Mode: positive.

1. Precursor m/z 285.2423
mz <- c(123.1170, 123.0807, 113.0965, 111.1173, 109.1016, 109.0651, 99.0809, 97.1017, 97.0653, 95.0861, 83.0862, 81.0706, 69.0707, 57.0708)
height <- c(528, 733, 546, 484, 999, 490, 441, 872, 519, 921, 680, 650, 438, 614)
ann <- c("C9H15+ (loss of C8H18O3)", "C8H11O+ (loss of C9H22O2)", "C7H13O+ (loss of C10H20O2)", "C8H15+ (loss of C9H18O3)", "C8H13+ (loss of C9H20O3)", "C7H9O+ (loss of C10H24O2)", "C6H11O+ (loss of C11H22O2)", "C7H13+ (loss of C10H20O3)", "C6H9O+ (loss of C11H24O2)", "C7H11+ (loss of C10H22O3)", "C6H11+", "C6H9+", "C5H9+", "C4H9+")
Assignment: C17H33O3+; most likely C17H32O3 as [M+H]+. No structure assigned. Confidence 0.92. RT = 4.0 min CE 30.

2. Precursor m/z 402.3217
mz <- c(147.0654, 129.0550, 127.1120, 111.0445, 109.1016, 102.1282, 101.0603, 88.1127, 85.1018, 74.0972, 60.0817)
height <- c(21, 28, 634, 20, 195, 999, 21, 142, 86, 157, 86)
ann <- c(NA, NA, "C8H15O+", NA, "C8H13+", NA, NA, NA, "C6H13+", NA, NA)
Assignment: Composition C22H44NO5+; not identified further. Confidence 0.92. RT = 4.0 min CE 30.

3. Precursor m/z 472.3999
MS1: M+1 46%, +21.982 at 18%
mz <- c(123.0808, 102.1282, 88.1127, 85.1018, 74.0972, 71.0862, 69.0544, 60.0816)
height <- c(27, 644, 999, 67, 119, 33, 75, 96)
ann <- c(NA, "C6H16N+", "C5H14N+", "C6H13+", "C4H12N+", NA, NA, "C3H10N+")
Assignment: The ion is best explained as C27H54NO5+. RT = 4.0 min CE 30.

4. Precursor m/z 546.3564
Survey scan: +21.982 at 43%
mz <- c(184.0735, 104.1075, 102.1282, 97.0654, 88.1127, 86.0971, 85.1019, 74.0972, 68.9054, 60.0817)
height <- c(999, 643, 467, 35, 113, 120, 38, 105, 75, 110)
ann <- c("C5H15NO4P+", "C5H14NO+", "C6H16N+", NA, "C5H14N+", "C5H12N+", NA, "C4H12N+", NA, "C3H10N+")
Assignment: LPC 20:3, C28H52NO7P, [M+H]+; lysophosphatidylcholine by its class-specific fragments. RT = 4.0 min CE 30.

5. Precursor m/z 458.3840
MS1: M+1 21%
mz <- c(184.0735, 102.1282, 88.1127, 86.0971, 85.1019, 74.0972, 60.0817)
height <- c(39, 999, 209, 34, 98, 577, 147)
ann <- c(NA, "C6H16N+", "C5H14N+", NA, "C6H13+", "C4H12N+", "C3H10N+")
Assignment: Ion formula probably C26H52NO5+. Confidence 0.51. RT = 4.1 min CE 30.

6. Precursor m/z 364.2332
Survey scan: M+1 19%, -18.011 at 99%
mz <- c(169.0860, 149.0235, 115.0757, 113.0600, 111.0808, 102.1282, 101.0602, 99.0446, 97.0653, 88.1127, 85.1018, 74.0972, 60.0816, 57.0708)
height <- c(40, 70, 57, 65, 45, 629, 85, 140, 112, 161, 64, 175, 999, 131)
ann <- c("C9H13O3+ (loss of C8H21NO4)", "C8H5O3+", "C6H11O2+", "C6H9O2+", "C7H11O+", NA, "C5H9O2+", "C5H7O2+", "C6H9O+", NA, "C6H13+", NA, NA, "C4H9+")
Assignment: Composition C17H34NO7+; not identified further. Confidence 0.92. RT = 4.1 min CE 30.

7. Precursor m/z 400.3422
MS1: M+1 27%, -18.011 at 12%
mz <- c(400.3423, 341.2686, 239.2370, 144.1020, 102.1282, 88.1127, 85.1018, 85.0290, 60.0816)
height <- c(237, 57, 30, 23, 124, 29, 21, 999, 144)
ann <- c("C23H46NO4+ precursor", "C20H37O4+ (loss of C3H9N)", NA, NA, "C6H16N+", NA, NA, "C4H5O2+", "C3H10N+")
Assignment: Composition C23H46NO4+; not identified further. Likely class: Fatty Acyls. Confidence 1.00. RT = 4.3 min CE 30.

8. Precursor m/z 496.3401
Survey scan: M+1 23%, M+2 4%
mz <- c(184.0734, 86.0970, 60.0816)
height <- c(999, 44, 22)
ann <- c("C5H15NO4P+", "C5H12N+", NA)
Assignment: Composition C24H51NO7P+; not identified further. Likely class: Glycerophospholipids. Confidence 0.99. RT = 4.3 min CE 30.

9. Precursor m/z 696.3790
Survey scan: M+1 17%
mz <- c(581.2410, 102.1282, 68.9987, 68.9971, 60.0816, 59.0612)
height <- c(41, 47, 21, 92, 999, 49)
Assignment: No confident match or formula. RT = 4.3 min CE 30.

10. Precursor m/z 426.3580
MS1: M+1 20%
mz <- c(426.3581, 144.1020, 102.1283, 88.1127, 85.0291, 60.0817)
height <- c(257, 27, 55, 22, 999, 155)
ann <- c("C25H48NO4+ precursor", NA, "C6H16N+", NA, "C4H5O2+", "C3H10N+")
Assignment: Composition C25H48NO4+; not identified further. Likely class: Fatty Acyls. Confidence 1.00. RT = 4.4 min CE 30.

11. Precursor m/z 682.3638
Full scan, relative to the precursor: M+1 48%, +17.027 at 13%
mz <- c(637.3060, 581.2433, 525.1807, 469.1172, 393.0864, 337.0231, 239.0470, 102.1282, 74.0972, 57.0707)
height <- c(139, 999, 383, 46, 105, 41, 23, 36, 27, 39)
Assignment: No annotation. RT = 4.4 min CE 30.

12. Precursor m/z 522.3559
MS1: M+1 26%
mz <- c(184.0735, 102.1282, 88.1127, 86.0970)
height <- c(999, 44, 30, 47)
ann <- c("C5H15NO4P+", "C6H16N+", NA, "C5H12N+")
Assignment: Composition C26H53NO7P+; not identified further. Likely class: Glycerophospholipids. Confidence 1.00. RT = 4.4 min CE 30.

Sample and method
Organism or sample type: Homo sapiens
Acquired on: Thermo Q Exactive Orbitrap
This injection: extract: methanol/MTBE/water lipid extraction (upper MTBE phase); material: pancreatic cancer cells; strain: MiaPaCa-2; chromatography: Reversed phase; Cadenza CD-C18 HPLC column (3.0 μm) 2.0 mm i.d. x 150 mm length (Imtakt, CD025)
Data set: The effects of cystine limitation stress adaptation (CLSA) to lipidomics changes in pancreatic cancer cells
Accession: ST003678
